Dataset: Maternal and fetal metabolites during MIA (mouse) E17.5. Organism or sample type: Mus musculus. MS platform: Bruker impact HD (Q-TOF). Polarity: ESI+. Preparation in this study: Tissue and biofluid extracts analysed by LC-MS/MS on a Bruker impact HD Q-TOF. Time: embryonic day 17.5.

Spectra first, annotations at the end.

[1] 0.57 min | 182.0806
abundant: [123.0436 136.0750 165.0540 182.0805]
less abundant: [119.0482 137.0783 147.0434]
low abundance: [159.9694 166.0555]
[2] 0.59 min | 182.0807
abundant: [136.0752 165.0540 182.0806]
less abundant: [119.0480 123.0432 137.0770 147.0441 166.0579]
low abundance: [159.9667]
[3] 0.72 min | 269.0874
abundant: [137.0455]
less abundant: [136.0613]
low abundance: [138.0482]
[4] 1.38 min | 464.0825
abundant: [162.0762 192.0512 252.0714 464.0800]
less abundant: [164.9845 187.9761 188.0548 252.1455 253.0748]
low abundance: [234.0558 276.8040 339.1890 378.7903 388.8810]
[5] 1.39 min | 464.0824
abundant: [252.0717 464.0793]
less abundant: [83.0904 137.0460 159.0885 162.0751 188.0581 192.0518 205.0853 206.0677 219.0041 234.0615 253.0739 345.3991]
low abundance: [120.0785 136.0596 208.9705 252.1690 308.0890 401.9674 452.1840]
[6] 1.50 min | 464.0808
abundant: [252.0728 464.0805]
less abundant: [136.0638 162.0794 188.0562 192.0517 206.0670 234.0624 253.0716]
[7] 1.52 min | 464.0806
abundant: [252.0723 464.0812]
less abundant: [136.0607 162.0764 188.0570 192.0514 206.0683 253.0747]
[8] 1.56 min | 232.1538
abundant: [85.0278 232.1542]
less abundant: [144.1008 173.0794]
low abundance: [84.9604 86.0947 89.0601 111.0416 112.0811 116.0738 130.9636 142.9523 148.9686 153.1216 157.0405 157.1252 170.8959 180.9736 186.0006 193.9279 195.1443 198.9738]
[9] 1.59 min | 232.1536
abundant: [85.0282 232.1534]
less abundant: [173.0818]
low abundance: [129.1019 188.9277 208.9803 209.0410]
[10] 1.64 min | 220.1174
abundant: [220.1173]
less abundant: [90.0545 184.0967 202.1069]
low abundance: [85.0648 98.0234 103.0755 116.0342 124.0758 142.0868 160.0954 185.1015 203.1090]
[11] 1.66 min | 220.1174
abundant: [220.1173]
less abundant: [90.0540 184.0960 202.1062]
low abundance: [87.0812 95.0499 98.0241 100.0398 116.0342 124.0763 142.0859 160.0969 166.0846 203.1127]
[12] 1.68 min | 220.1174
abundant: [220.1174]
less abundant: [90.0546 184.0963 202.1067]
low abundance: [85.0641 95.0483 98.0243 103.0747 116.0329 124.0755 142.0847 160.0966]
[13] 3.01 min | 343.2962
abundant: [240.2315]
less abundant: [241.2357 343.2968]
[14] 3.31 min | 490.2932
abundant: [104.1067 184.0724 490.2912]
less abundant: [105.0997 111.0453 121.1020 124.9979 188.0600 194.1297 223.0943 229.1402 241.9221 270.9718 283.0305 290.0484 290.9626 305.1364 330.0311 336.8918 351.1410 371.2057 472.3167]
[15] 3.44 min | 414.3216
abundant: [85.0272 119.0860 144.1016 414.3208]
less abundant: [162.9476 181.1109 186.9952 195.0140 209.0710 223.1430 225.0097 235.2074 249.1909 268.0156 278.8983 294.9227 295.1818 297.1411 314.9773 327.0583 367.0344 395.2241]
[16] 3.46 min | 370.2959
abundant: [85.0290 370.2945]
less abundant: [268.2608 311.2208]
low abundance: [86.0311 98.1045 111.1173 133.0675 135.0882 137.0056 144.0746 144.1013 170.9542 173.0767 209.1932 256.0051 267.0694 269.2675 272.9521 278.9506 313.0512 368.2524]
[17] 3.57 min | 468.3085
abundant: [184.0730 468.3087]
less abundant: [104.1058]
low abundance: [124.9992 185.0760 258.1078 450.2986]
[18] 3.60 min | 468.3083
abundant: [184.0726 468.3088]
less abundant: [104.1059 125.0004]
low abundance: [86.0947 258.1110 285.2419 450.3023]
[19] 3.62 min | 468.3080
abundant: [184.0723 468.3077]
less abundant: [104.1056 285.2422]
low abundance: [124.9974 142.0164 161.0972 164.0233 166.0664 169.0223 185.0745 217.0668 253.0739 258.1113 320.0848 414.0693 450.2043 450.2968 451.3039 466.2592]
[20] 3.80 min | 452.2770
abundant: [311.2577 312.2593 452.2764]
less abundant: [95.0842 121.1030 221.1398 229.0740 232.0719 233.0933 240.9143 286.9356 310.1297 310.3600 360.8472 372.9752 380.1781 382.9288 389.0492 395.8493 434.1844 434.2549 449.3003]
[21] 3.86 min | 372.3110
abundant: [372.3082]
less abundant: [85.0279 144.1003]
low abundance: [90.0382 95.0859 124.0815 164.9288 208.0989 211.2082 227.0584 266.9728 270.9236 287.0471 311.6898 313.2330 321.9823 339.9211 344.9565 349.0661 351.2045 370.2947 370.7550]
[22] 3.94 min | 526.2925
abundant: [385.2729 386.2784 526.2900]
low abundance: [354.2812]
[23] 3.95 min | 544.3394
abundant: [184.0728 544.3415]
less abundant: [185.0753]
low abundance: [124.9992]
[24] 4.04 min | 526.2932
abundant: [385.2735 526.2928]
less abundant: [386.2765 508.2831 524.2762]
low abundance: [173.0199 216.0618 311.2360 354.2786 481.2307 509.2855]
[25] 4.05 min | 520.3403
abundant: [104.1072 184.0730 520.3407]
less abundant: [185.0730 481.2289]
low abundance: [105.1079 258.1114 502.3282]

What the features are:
1 (182.0806): Level 2: Tyrosine | C9H11NO3 | [M+H]+ | NC(Cc1ccc(O)cc1)C(=O)O. (Organic acids and derivatives > Carboxylic acids and derivatives).
Assigned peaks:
- 119.0482 = C8H7O+
- 123.0436 = C7H7O2+
- 136.0750 = C8H10NO+
- 147.0434 = C9H7O2+
- 165.0540 = C9H9O3+
- 182.0805 = C9H12NO3+ precursor
2 (182.0807): Putatively Tyrosine (C9H11NO3, [M+H]+): NC(Cc1ccc(O)cc1)C(=O)O A positional isomer or stereoisomer could give the same spectrum. Belongs to Organic acids and derivatives > Carboxylic acids and derivatives.
Assigned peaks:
- 119.0480 = C8H7O+
- 123.0432 = C7H7O2+
- 136.0752 = C8H10NO+
- 147.0441 = C9H7O2+
- 165.0540 = C9H9O3+
- 182.0806 = C9H12NO3+ precursor
3 (269.0874): C10H12N4O5, seen as [M+H]+; assigned to Inosine, O=c1nc[nH]c2c1ncn2C1OC(CO)C(O)C1O. Likely class: Purine nucleosides.
Assigned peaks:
- 137.0455 = C5H5N4O+ (piece *n1cnc2c(=O)nc[nH]c21)
Structure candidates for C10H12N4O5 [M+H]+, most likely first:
- Inosine, O=c1nc[nH]c2c1ncn2C1OC(CO)C(O)C1O: 91%
- other: 9%
4 (464.0825): C14H18N5O11P, [M+H]+: 2-[[9-[(2S,3S,4R,5R)-3,4-dihydroxy-5-(phosphonooxymethyl)oxolan-2-yl]purin-6-yl]amino]butanedioic acid or an isomer (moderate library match). c12ncnc(NC(CC(=O)O)C(=O)O)c1ncn2C1OC(COP(=O)(O)O)C(O)C1O. Class: Nucleosides, nucleotides, and analogues / Purine nucleotides.
Assigned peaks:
- 188.0548 = C7H10NO5+
- 192.0512 = C7H6N5O2+
- 464.0800 = C14H19N5O11P+ precursor
5 (464.0824): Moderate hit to 2-[[9-[(2S,3S,4R,5R)-3,4-dihydroxy-5-(phosphonooxymethyl)oxolan-2-yl]purin-6-yl]amino]butanedioic acid, O=C(O)CC(Nc1ncnc2c1ncn2C1OC(COP(=O)(O)O)C(O)C1O)C(=O)O; C14H18N5O11P as [M+H]+. The formula is firmer than the structure. (Purine nucleotides).
Assigned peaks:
- 136.0596 = C4H10NO4+
- 162.0751 = C6H12NO4+
- 206.0677 = C6H13N3O3P+
- 234.0615 = C9H8N5O3+
- 252.0717 = C9H10N5O4+
- 464.0793 = C14H19N5O11P+ precursor
6 (464.0808): C14H18N5O11P, seen as [M+H]+. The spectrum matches 2-[[9-[(2S,3S,4R,5R)-3,4-dihydroxy-5-(phosphonooxymethyl)oxolan-2-yl]purin-6-yl]amino]butanedioic acid, O=C(O)CC(Nc1ncnc2c1ncn2C1OC(COP(=O)(O)O)C(O)C1O)C(=O)O (MSI level 2). A positional isomer or stereoisomer could give the same spectrum. Compound class: Purine nucleotides.
Assigned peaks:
- 188.0562 = C8H6N5O+
- 206.0670 = C8H8N5O2+
- 234.0624 = C7H13N3O4P+
- 464.0805 = C14H19N5O11P+ precursor
7 (464.0806): C14H18N5O11P, seen as [M+H]+. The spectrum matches 2-[[9-[(2S,3S,4R,5R)-3,4-dihydroxy-5-(phosphonooxymethyl)oxolan-2-yl]purin-6-yl]amino]butanedioic acid, O=C(O)CC(Nc1ncnc2c1ncn2C1OC(COP(=O)(O)O)C(O)C1O)C(=O)O (MSI level 2). (Nucleosides, nucleotides, and analogues / Purine nucleotides).
Assigned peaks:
- 192.0514 = C7H6N5O2+
- 206.0683 = C6H13N3O3P+
- 252.0723 = C9H10N5O4+ (piece *n1cnc2c(NC(CC(=O)O)C(=O)O)ncnc21)
- 464.0812 = C14H19N5O11P+ precursor
8 (232.1538): acylcarnitine; CAR 4:0; C11H21NO4; [M+H]+. The spectrum gives chain length, not branching or attachment site.
Assigned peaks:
- 85.0278 = C4H5O2+
- 89.0601 = C4H9O2+
- 144.1008 = C7H14NO2+
- 173.0794 = C8H13O4+
- 232.1542 = C11H22NO4+ precursor
9 (232.1536): Ion formula C11H22NO4+; adduct and structure open.
Assigned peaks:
- 85.0282 = C4H5O2+
- 232.1534 = C11H22NO4+ precursor
10 (220.1174): Putatively pantothenic acid (C9H17NO5, [M+H]+): C(O)(C(=O)NCCC(=O)O)C(C)(C)CO. Compound class: Organooxygen compounds.
Assigned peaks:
- 85.0648 = C5H9O+
- 90.0545 = C3H8NO2+
- 98.0234 = C4H4NO2+
- 103.0755 = C5H11O2+ (piece *C(O)C(C)(C)CO)
- 116.0342 = C4H6NO3+ (piece *C(=O)NCCC(=O)O)
- 124.0758 = C7H10NO+
- 160.0954 = C7H14NO3+ (piece *CNC(=O)C(O)C(C)(C)CO)
- 184.0967 = C9H14NO3+
- 202.1069 = C9H16NO4+
- 220.1173 = C9H18NO5+ precursor
11 (220.1174): Putatively pantothenic acid (C9H17NO5, [M+H]+): CC(C)(CO)C(O)C(=O)NCCC(=O)O. Class: Organic oxygen compounds / Organooxygen compounds.
Assigned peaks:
- 90.0540 = C3H8NO2+
- 98.0241 = C4H4NO2+
- 100.0398 = C4H6NO2+
- 116.0342 = C4H6NO3+ (piece *C(=O)NCCC(=O)O)
- 142.0859 = C7H12NO2+
- 160.0969 = C7H14NO3+ (piece *CNC(=O)C(O)C(C)(C)CO)
- 184.0960 = C9H14NO3+
- 202.1062 = C9H16NO4+
- 220.1173 = C9H18NO5+ precursor
12 (220.1174): C9H17NO5, seen as [M+H]+. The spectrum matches pantothenic acid, O=C(NCCC(=O)O)C(O)C(C)(C)CO (MSI level 2). Class: Organic oxygen compounds / Organooxygen compounds.
Assigned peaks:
- 85.0641 = C5H9O+
- 90.0546 = C3H8NO2+
- 95.0483 = C6H7O+
- 98.0243 = C4H4NO2+
- 103.0747 = C5H11O2+ (piece *C(O)C(C)(C)CO)
- 116.0329 = C4H6NO3+ (piece *C(=O)NCCC(=O)O)
- 124.0755 = C7H10NO+
- 160.0966 = C7H14NO3+ (piece *CNC(=O)C(O)C(C)(C)CO)
- 184.0963 = C9H14NO3+
- 202.1067 = C9H16NO4+
- 220.1174 = C9H18NO5+ precursor
13 (343.2962): Ion formula C19H39N2O3+; adduct and structure open. Likely class: Carboxylic acids and derivatives. Estimated probability 1.00.
Assigned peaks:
- 240.2315 = C15H30NO+
- 343.2968 = C19H39N2O3+ precursor
14 (490.2932): lysophosphatidylcholine; LPC 16:3; C24H44NO7P; [M+H]+.
Assigned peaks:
- 104.1067 = C5H14NO+
- 184.0724 = C5H15NO4P+
- 490.2912 = C24H45NO7P+ precursor
15 (414.3216): [M+H]+ of CAR 16:1;O, C23H43NO5 (rule-based lipid annotation). The places of the oxygens and of any double bond are not determined.
Assigned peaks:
- 85.0272 = C4H5O2+
- 119.0860 = C9H11+
- 144.1016 = C7H14NO2+
- 414.3208 = C23H44NO5+ precursor
16 (370.2959): CAR 14:1, C21H39NO4, [M+H]+; acylcarnitine by its class-specific fragments. Double-bond position and branching are not determined.
Assigned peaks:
- 85.0290 = C4H5O2+
- 111.1173 = C8H15+
- 144.1013 = C7H14NO2+
- 311.2208 = C18H31O4+
- 370.2945 = C21H40NO4+ precursor
17 (468.3085): Lipid: LPC 14:0 (C22H46NO7P, [M+H]+).
Assigned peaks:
- 104.1058 = C5H14NO+
- 124.9992 = C2H6O4P+
- 184.0730 = C5H15NO4P+
- 468.3087 = C22H47NO7P+ precursor
18 (468.3083): Level 3: LPC 14:0 | C22H46NO7P | [M+H]+. The spectrum gives chain length, not branching or attachment site.
Assigned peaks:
- 104.1059 = C5H14NO+
- 184.0726 = C5H15NO4P+
- 285.2419 = C17H33O3+
- 468.3088 = C22H47NO7P+ precursor
19 (468.3080): Level 3: LPC 14:0 | C22H46NO7P | [M+H]+. The spectrum gives chain length, not branching or attachment site.
Assigned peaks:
- 104.1056 = C5H14NO+
- 184.0723 = C5H15NO4P+
- 285.2422 = C17H33O3+
- 450.2968 = C22H45NO6P+
- 468.3077 = C22H47NO7P+ precursor
20 (452.2770): Fragments are those of a lysophosphatidylethanolamine. Mass fits LPE 16:1, C21H42NO7P, as [M+H]+. Double-bond position and branching are not determined.
Assigned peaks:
- 95.0842 = C7H11+
- 232.0719 = C9H15NO4P+
- 233.0933 = C10H18O4P+
- 311.2577 = C19H35O3+
- 452.2764 = C21H43NO7P+ precursor
21 (372.3110): Ion formula C21H42NO4+; adduct and structure open. Likely class: Fatty Acyls. Estimated probability 0.98.
Assigned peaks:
- 85.0279 = C4H5O2+
- 95.0859 = C7H11+
- 372.3082 = C21H42NO4+ precursor
22 (526.2925): LPE 22:6, C27H44NO7P, [M+H]+; lysophosphatidylethanolamine by its class-specific fragments.
Assigned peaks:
- 385.2729 = C25H37O3+
- 526.2900 = C27H45NO7P+ precursor
23 (544.3394): Ion C28H51NO7P+, likely [M+H]+ of C28H50NO7P; structure open. Likely class: Glycerophospholipids. Estimated probability 0.96.
Assigned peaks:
- 124.9992 = C2H6O4P+
- 184.0728 = C5H15NO4P+
- 544.3415 = C28H51NO7P+ precursor
24 (526.2932): Fragments are those of a lysophosphatidylethanolamine. Mass fits LPE 22:6, C27H44NO7P, as [M+H]+. The chain is known only by its carbons and double bonds.
Assigned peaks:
- 173.0199 = C3H10O6P+
- 216.0618 = C5H15NO6P+
- 311.2360 = C22H31O+
- 354.2786 = C24H36NO+
- 385.2735 = C25H37O3+
- 526.2928 = C27H45NO7P+ precursor
25 (520.3403): [M+H]+ of LPC 18:2, C26H50NO7P (rule-based lipid annotation).
Assigned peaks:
- 104.1072 = C5H14NO+
- 184.0730 = C5H15NO4P+
- 258.1114 = C15H16NO3+
- 502.3282 = C26H49NO6P+
- 520.3407 = C26H51NO7P+ precursor
